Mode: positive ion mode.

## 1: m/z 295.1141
  59.9601/4
  86.0969/6 "C5H12N+"
  116.0707/12 "C5H10NO2+"
  134.0813/26 "C5H12NO3+"
  136.0617/100 "C5H6N5+"
  162.0411/53 "C6H4N5O+"
  216.8929/7
  244.8870/12
  254.9096/11
  272.8805/9
ID: Ion C11H15N6O4+, likely [M+H]+ of C11H14N6O4; structure open. Eluted at 2.1 min.
Structure candidates for C11H14N6O4 [M+H]+, most likely first: 0.21 COC(=O)C(NC(=O)Nc1ncnc2nc[nH]c12)C(C)O (in silico); 0.79 something else

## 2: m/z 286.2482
  70.0654/5 "C4H8N+"
  114.0913/100 "C6H12NO+"
  116.0708/5 "C5H10NO2+"
  128.1072/4 "C7H14NO+"
  142.1227/52 "C8H16NO+"
  156.1384/9 "C9H18NO+"
  240.9093/5
  286.2481/99 "precursor"
ID: Composition C15H32N3O2+; not identified further. Eluted at 2.1 min.

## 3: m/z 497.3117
  67.0783/5
  78.9019/5
  84.0809/9 "C5H10N+"
  98.0965/27 "C6H12N+"
  100.0757/25 "C5H10NO+"
  107.0493/8 "C7H7O+"
  112.1123/45 "C7H14N+"
  129.1385/38 "C7H17N2+"
  140.0684/7 "C5H8N4O+•"
  147.0439/26 "C9H7O2+"
  155.1172/8 "C8H15N2O+"
  181.0892/8 "C13H11N+•"
  204.1032/9
  303.1679/7
  315.2462/8
  362.2431/24 "C20H32N3O3+"
  377.2550/40 "C20H33N4O3+"
  497.3116/100 "precursor"
ID: Ion C28H41N4O4+, likely [M+H]+ of C28H40N4O4; structure open. Eluted at 2.2 min.
Structure candidates for C28H40N4O4 [M+H]+, most likely first: 0.20 O=C1CC(c2ccc(O)cc2)NCCCNCCCCN(C(=O)CCc2ccc(O)cc2)CCCN1 (in silico); 0.80 something else

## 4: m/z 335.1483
  81.0704/5 "C6H9+"
  82.1189/4
  86.0965/10
  116.0706/6
  123.0440/100 "C7H7O2+"
  137.0599/6 "C8H9O2+"
  149.0598/21 "C9H9O2+"
  159.0917/18
  163.0754/25 "C10H11O2+"
  175.0754/71 "C11H11O2+"
  176.0785/5
  193.0853/5 "C11H13O3+"
  225.7960/5
  297.3223/5
  299.1264/37
ID: Ion C18H23O6+, likely [M+H]+ of C18H22O6; structure open. Eluted at 2.5 min.

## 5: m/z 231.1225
  67.0545/7 "C5H7+"
  81.0699/20 "C6H9+"
  83.0856/8 "C6H11+"
  87.0440/41 "C4H7O2+"
  93.0699/19 "C7H9+"
  99.0804/18 "C6H11O+"
  107.0855/30 "C8H11+"
  121.1012/100 "C9H13+"
  131.0857/33 "C10H11+"
  139.1117/20 "C9H15O+ (C2H4O4 lost)"
  149.0962/52 "C10H13O+ (CH6O4 lost)"
  167.1067/79 "C10H15O2+ (CH2O2 + H2O lost)"
  172.0971/12
  177.0906/8 "C11H13O2+ (3 H2O lost)"
  185.1170/24 "C10H17O3+ (CH2O2 lost)"
  195.1013/17 "C11H15O3+ (2 H2O lost)"
  208.9550/19
  213.1117/16 "C11H17O4+ (H2O lost)"
ID: Ion C11H19O5+, likely [M+H]+ of C11H18O5; structure open. Eluted at 2.7 min.

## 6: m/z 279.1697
  80.9481/1
  86.0965/100 "C5H12N+"
  87.0998/2
  120.0808/77 "C8H10N+"
  121.0841/3
  132.1019/3 "C6H14NO2+"
  149.0237/7 "C8H5O3+"
  166.0865/10 "C9H12NO2+"
  200.9190/1
  228.9131/1
  239.0898/1
  256.9085/1
  279.1689/6 "precursor"
ID: Level 2: H-Leu-Phe-OH | C15H22N2O3 | [M+H]+ | CC(C)CC(N)C(=O)NC(Cc1ccccc1)C(=O)O A positional isomer or stereoisomer could give the same spectrum. (Carboxylic acids and derivatives). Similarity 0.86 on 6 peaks. Eluted at 2.7 min.

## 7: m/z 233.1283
  60.0449/2
  84.9599/2
  87.0442/1
  118.0650/3
  129.0698/6 "C10H9+"
  130.0652/94 "C9H8N+"
  131.0686/5
  132.0806/3
  156.0809/100 "C11H10N+ (C2H7NO2 lost)"
  157.0842/6
  172.0753/2
  173.1078/2
  174.0914/40 "C11H12NO+ (C2H5NO lost)"
  175.0949/3
  191.1180/3
  210.9507/1
  215.1181/10 "C13H15N2O+ (H2O lost)"
  233.1286/6 "precursor"
ID: Composition C13H17N2O2+; not identified further. Class: Indoles and derivatives. Eluted at 2.7 min.

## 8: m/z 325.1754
  55.0547/12 "C4H7+"
  83.0856/24 "C6H11+"
  126.0913/100 "C7H12NO+"
  127.0948/5
  136.0754/7 "C8H10NO+"
  137.0597/4
  164.0703/4
  165.0546/7 "C9H9O3+"
  182.0811/12 "C9H12NO3+"
  183.0651/5 "C9H11O4+"
  183.0851/1
  200.0905/6
  308.1480/1
ID: Best ion formula, uncertain: C16H25N2O5+. Eluted at 2.9 min.

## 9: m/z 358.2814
  60.0561/1
  69.0701/1
  84.0807/5 "C5H10N+"
  85.0648/2
  86.0964/55 "C5H12N+"
  102.0913/18 "C5H12NO+"
  119.1175/4 "C5H15N2O+"
  127.0868/4 "C6H11N2O+"
  144.1131/45 "C6H14N3O+"
  148.0512/2
  161.1395/5 "C6H17N4O+"
  170.1539/24 "C10H20NO+"
  171.1579/1
  198.1487/5 "C11H20NO2+"
  324.2276/3
  327.1943/1
  340.2681/1
  358.2812/100 "precursor"
ID: Ion C17H36N5O3+, likely [M+H]+ of C17H35N5O3; structure open. Class: Carboxylic acids and derivatives. Eluted at 2.9 min.
Structure candidates for C17H35N5O3 [M+H]+, most likely first: 0.13 CC(C)CC(=O)NC(CC(C)C)C(=O)NC(CO)CCCNC(=N)N (in silico); 0.03 CCC(C)C(NC(=O)CC(C)C)C(=O)NC(CO)CCCNC(=N)N (in silico); 0.84 something else

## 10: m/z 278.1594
  80.9480/22
  87.0440/9 "C4H7O2+"
  119.0855/8 "C9H11+"
  125.0961/11 "C8H13O+"
  133.1007/13 "C10H13+"
  149.0238/19 "C8H5O3+"
  151.1115/8 "C10H15O+"
  153.0908/10 "C9H13O2+"
  161.0959/45 "C11H13O+"
  172.0965/19 "C8H14NO3+"
  179.1070/10 "C11H15O2+ (CH9NO4 lost)"
  189.0905/23 "C12H13O2+ (H11NO4 lost)"
  197.1170/100 "C11H17O3+ (CH7NO3 lost)"
  207.1020/8 "C12H15O3+ (H9NO3 lost)"
  213.9228/37
  215.1282/67 "C11H19O4+ (CH5NO2 lost)"
  225.1129/48 "C12H17O4+ (2 H2O + NH3 lost)"
  243.1233/10 "C12H19O5+ (H2O + NH3 lost)"
ID: Ion C12H24NO6+, likely [M+NH4]+ of C12H20O6; structure open. Eluted at 3.1 min.

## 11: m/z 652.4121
  73.0651/2 "C4H9O+"
  87.0442/14 "C4H7O2+"
  89.0598/100 "C4H9O2+"
  96.9443/2
  131.0698/2 "C6H11O3+"
  133.0859/67 "C6H13O3+"
  168.8167/2
  177.1123/16 "C8H17O4+"
  179.7814/2
  311.7701/2
  419.2259/2
ID: [M+NH4]+ of C28H58O15. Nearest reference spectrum HO-PEG14-OH, C(COCCOCCOCCOCCOCCOCCOCCOCCOCCOCCO)OCCOCCOCCO; the fit is partial, so an isomer is as likely. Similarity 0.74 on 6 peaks. Eluted at 3.2 min.

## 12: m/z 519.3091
  95.0854/7 "C7H11+"
  126.0219/100 "C2H8NO3S+"
  140.0681/4
  145.1009/4 "C11H13+"
  147.1173/7 "C11H15+"
  159.1168/10 "C12H15+"
  161.1327/8 "C12H17+"
  199.1483/7 "C15H19+"
  279.2094/7 "C13H31N2O2S+"
  281.2260/17 "C21H29+"
  299.2365/7
  305.2261/11
  323.2365/31
  324.2413/4
  341.2475/16 "C23H33O2+"
  448.2505/25 "C25H38NO4S+ (H9NO3 lost)"
  466.2619/78 "C25H40NO5S+ (2 H2O + NH3 lost)"
  467.2617/12
ID: Ion C25H47N2O7S+, likely [M+NH4]+ of C25H43NO7S; structure open. Class: Steroids and steroid derivatives. Eluted at 3.4 min.
Structure candidates for C25H43NO7S [M+NH4]+, most likely first: 0.16 CC(CC(=O)NCCS(=O)(=O)O)C1CCC2C3C(O)CC4CC(O)CCC4(C)C3CC(O)C12C; 0.12 CC(CC(=O)NCCS(=O)(=O)O)C1CCC2C3C(O)C(O)C4CC(O)CCC4(C)C3CCC12C (in silico); 0.04 CC12CCC(O)CC1CC(O)C1C2CC(O)C2(C)C(CCCC(=O)NCCS(=O)(=O)O)CCC12; 0.68 something else

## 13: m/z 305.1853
  90.9767/4
  95.0856/7 "C7H11+"
  108.0807/4 "C7H10N+"
  117.0562/3
  120.1019/3
  124.0759/5 "C7H10NO+"
  126.0914/3
  138.0917/11 "C8H12NO+"
  166.0861/25 "C9H12NO2+"
  168.0747/3
  173.1164/3
  178.8535/3
  180.1019/100 "C10H14NO2+"
  181.1053/13
  190.9684/3
  245.1648/15 "C15H21N2O+ (C2H4O2 lost)"
  295.2431/3
  305.1855/4 "precursor"
ID: Composition C17H25N2O3+; not identified further. Eluted at 3.5 min.

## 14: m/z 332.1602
  107.0854/1 "C8H11+"
  130.0656/2 "C9H8N+"
  131.0853/1 "C10H11+"
  138.0546/1 "C7H8NO2+"
  147.1171/1 "C11H15+"
  149.0597/12 "C9H9O2+"
  171.0917/4 "C11H11N2+"
  230.0916/1 "C12H12N3O2+"
  244.0720/2 "C12H10N3O3+ (C5H12O lost)"
  255.1131/12 "C15H15N2O2+ (C2H7NO2 lost)"
  258.1137/1
  259.1226/1
  286.1548/2 "C16H20N3O2+ (CH2O2 lost)"
  288.1693/2
  301.1182/4 "C16H17N2O4+ (CH5N lost)"
  314.1492/8 "C17H20N3O3+ (H2O lost)"
  315.1957/1
  332.1601/100 "precursor"
ID: Ion C17H22N3O4+, likely [M+H]+ of C17H21N3O4; structure open. Eluted at 3.5 min.

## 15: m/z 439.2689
  107.0850/8 "C8H11+"
  111.0799/9 "C7H11O+"
  197.1320/13 "C15H17+"
  221.1319/11 "C17H17+"
  223.1487/11 "C17H19+"
  225.1273/15 "C16H17O+"
  243.1393/15
  253.1633/8
  285.1841/14
  331.2064/15
  337.7314/8
  339.2341/11
  349.2166/65 "C24H29O2+ (H10O5 lost)"
  350.2194/9
  367.2272/55 "C24H31O3+ (H8O4 lost)"
  368.2318/12
  385.2386/100 "C24H33O4+ (3 H2O lost)"
  403.2484/17 "C24H35O5+ (2 H2O lost)"
ID: Composition C24H39O7+; not identified further. Class: Steroids and steroid derivatives. Eluted at 3.7 min.

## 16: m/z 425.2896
  81.0700/17 "C6H9+"
  95.0856/41 "C7H11+"
  107.0855/34 "C8H11+"
  145.1010/43 "C11H13+"
  147.1174/34 "C11H15+"
  157.1017/33 "C12H13+"
  159.1170/35 "C12H15+"
  161.1325/39 "C12H17+"
  199.1484/16 "C15H19+"
  211.1482/40 "C16H19+"
  255.2106/46
  271.2056/44
  273.2212/41 "C19H29O+"
  335.2352/32
  353.2485/100 "C24H33O2+ (H8O4 lost)"
  354.2524/16
  371.2574/93 "C24H35O3+ (3 H2O lost)"
  389.2689/69 "C24H37O4+ (2 H2O lost)"
ID: Ion C24H41O6+, likely [M+H]+ of C24H40O6; structure open. Class: Steroids and steroid derivatives. Eluted at 3.7 min.

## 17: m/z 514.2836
  81.0700/33 "C6H9+"
  95.0856/47 "C7H11+"
  109.1011/42 "C8H13+"
  121.1012/29 "C9H13+"
  126.0218/73 "C2H8NO3S+"
  145.1012/30 "C11H13+"
  147.1169/37 "C11H15+"
  157.1011/40 "C12H13+"
  159.1166/43 "C12H15+"
  161.1328/29 "C12H17+"
  253.1950/68 "C19H25+"
  307.2410/100 "C23H31+"
  317.2259/33 "C24H29+"
  325.2516/82 "C23H33O+"
  335.2360/80 "C24H31O+"
  353.2479/78 "C24H33O2+"
  460.2533/33 "C26H38NO4S+ (3 H2O lost)"
  478.2600/54 "C26H40NO5S+ (2 H2O lost)"
ID: Ion C26H44NO7S+, likely [M+H]+ of C26H43NO7S; structure open. Class: Steroids and steroid derivatives. Eluted at 3.8 min.
Structure candidates for C26H43NO7S [M+H]+, most likely first: 0.20 CC(=CCC(=O)NCCS(=O)(=O)O)C1CCC2C3C(O)C(O)C4CC(O)CCC4(C)C3CCC12C (in silico); 0.03 CC(C=CC(=O)NCCS(=O)(=O)O)C1CCC2C3C(O)CC4CC(O)CCC4(C)C3CC(O)C12C (in silico); 0.77 something else

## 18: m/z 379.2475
  91.0544/16 "C7H7+"
  95.0856/17 "C7H11+"
  107.0856/15 "C8H11+"
  121.1016/18 "C9H13+"
  135.1167/18 "C10H15+"
  147.1169/17 "C11H15+"
  157.1015/21 "C12H13+"
  159.1171/16 "C12H15+"
  163.1118/18 "C11H15O+"
  175.1118/15 "C12H15O+"
  251.1798/26 "C19H23+"
  269.1901/33 "C19H25O+"
  279.2106/16 "C21H27+"
  297.2206/100 "C21H29O+ (CH6O4 lost)"
  307.2058/14 "C22H27O+ (H8O4 lost)"
  325.2155/61 "C22H29O2+ (3 H2O lost)"
  343.2275/64 "C22H31O3+ (2 H2O lost)"
  361.2380/39 "C22H33O4+ (H2O lost)"
ID: Ion C22H35O5+, likely [M+H]+ of C22H34O5; structure open. Class: Steroids and steroid derivatives. Eluted at 3.9 min.

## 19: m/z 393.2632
  67.0546/22 "C5H7+"
  95.0855/31 "C7H11+"
  109.1010/58 "C8H13+"
  121.1015/21 "C9H13+"
  139.1117/100 "C9H15O+"
  149.0233/19 "C8H5O3+"
  150.0269/22
  155.1066/48 "C9H15O2+"
  173.1170/96 "C9H17O3+"
  180.1019/36
  211.1331/34 "C12H19O3+"
  279.2114/20 "C21H27+"
  293.2117/34 "C18H29O3+"
  297.2209/22 "C21H29O+ (C2H8O4 lost)"
  321.2206/32 "C23H29O+ (H8O4 lost)"
  339.2311/48 "C23H31O2+ (3 H2O lost)"
  357.2433/53 "C23H33O3+ (2 H2O lost)"
  375.2543/34 "C23H35O4+ (H2O lost)"
ID: Composition C23H37O5+; not identified further. Eluted at 4.0 min.

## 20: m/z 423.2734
  81.0700/13 "C6H9+"
  93.0700/13 "C7H9+"
  95.0853/19 "C7H11+"
  107.0857/16 "C8H11+"
  145.1014/14 "C11H13+"
  157.1010/13 "C12H13+"
  159.1169/14 "C12H15+"
  197.1329/13 "C15H17+"
  211.1483/17 "C16H19+"
  229.1585/21 "C16H21O+"
  323.2360/24 "C23H31O+"
  333.2206/33 "C24H29O+ (H10O5 lost)"
  341.2487/16 "C23H33O2+ (CH6O4 lost)"
  351.2318/100 "C24H31O2+ (H8O4 lost)"
  369.2424/90 "C24H33O3+ (3 H2O lost)"
  370.2458/18
  387.2539/34 "C24H35O4+ (2 H2O lost)"
  405.2662/25
ID: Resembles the [M+H]+ spectrum of 3-alpha-7-beta-12-keto (CC(CCC(=O)O)C1CCC2C3C(O)CC4CC(O)CCC4(C)C3CC(=O)C12C, m/z 407.2792); the precursor differs by +O. That gives C24H38O6 ([M+H]+). Probably an extra oxygen (hydroxylated or oxidized form); the site is not known. Treat the relationship as a lead only. Eluted at 4.1 min.

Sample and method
Species: Mus musculus
Mass spectrometer: Q Exactive
Preparation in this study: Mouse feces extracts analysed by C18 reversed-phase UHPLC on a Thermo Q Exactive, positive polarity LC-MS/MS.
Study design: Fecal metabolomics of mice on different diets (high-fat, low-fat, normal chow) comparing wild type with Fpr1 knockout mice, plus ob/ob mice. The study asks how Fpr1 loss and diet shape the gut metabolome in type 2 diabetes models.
Medium: low-fat diet
Genotype: Fpr1 knockout
Material: feces
Data set: SEED - Fpr1
